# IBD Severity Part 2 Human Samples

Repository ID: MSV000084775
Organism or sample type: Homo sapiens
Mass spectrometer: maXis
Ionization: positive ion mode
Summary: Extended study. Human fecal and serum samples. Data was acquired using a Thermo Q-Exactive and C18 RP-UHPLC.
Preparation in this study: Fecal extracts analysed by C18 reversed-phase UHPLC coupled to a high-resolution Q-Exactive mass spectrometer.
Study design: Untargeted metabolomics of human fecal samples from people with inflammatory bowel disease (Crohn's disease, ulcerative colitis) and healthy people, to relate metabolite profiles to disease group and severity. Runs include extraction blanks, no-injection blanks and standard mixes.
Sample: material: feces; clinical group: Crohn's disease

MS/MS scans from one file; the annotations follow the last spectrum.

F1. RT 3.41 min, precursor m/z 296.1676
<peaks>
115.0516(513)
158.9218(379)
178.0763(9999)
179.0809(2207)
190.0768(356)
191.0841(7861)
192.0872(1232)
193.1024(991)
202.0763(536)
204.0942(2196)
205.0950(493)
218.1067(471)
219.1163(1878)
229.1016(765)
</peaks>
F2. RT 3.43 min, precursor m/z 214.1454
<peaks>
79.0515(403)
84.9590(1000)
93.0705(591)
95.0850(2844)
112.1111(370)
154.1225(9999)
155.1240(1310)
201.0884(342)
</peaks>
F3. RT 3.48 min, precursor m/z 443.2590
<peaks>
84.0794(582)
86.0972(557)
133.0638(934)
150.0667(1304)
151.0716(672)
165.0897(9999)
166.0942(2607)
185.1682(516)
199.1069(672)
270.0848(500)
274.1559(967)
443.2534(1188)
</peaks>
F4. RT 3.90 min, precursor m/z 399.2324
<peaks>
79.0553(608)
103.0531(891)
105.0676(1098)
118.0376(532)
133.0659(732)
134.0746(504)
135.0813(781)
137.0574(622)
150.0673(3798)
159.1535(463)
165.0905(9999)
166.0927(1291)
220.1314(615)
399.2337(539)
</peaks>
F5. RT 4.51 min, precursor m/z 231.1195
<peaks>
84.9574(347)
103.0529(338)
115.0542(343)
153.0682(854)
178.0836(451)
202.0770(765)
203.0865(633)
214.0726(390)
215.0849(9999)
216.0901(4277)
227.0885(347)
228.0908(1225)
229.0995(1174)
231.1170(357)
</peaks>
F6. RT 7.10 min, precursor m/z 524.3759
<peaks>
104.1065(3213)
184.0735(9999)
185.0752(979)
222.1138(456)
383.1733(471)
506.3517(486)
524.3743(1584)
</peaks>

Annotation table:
F1 (296.1676): Composition C19H22NO2+; not identified further.
Assigned peaks: 191.0841 C15H11+; 193.1024 C15H13+; 219.1163 C17H15+; 229.1016 C18H13+
F2 (214.1454): Likely formula C11H19NO3 ([M+H]+, ion C11H20NO3+).
Candidates for C11H19NO3 [M+H]+, with the chance of each: 2-[1-(acetamidomethyl)cyclohexyl]acetic acid, CC(=O)NCC1(CC(=O)O)CCCCC1: 47%; not listed: 53%
Assigned peaks: 93.0705 C7H9+; 95.0850 C7H11+; 154.1225 C9H16NO+
F3 (443.2590): Likely formula C25H34N2O5 ([M+H]+, ion C25H35N2O5+).
Assigned peaks: 84.0794 C5H10N+; 86.0972 C5H12N+; 133.0638 C9H9O+; 151.0716 C4H11N2O4+; 165.0897 C10H13O2+; 199.1069 C9H15N2O3+; 443.2534 precursor
F4 (399.2324): Likely formula C23H30N2O4 ([M+H]+, ion C23H31N2O4+).
Candidates for C23H30N2O4 [M+H]+, with the chance of each: COc1ccc(CCNCC(O)COc2ccc(C(C)CC#N)cc2)cc1OC (in silico): 13%; not listed: 87%
Assigned peaks: 79.0553 C6H7+; 103.0531 C8H7+; 105.0676 C8H9+; 133.0659 C9H9O+; 135.0813 C9H11O+; 137.0574 C8H9O2+; 165.0905 C10H13O2+; 220.1314 C13H18NO2+
F5 (231.1195): Composition C18H15+; not identified further.
Assigned peaks: 153.0682 C12H9+; 203.0865 C16H11+; 215.0849 C17H11+; 231.1170 precursor
F6 (524.3759): Composition C26H55NO7P+; not identified further. Likely class: Glycerophospholipids.
Assigned peaks: 104.1065 C5H14NO+; 222.1138 C12H16NO3+; 524.3743 precursor
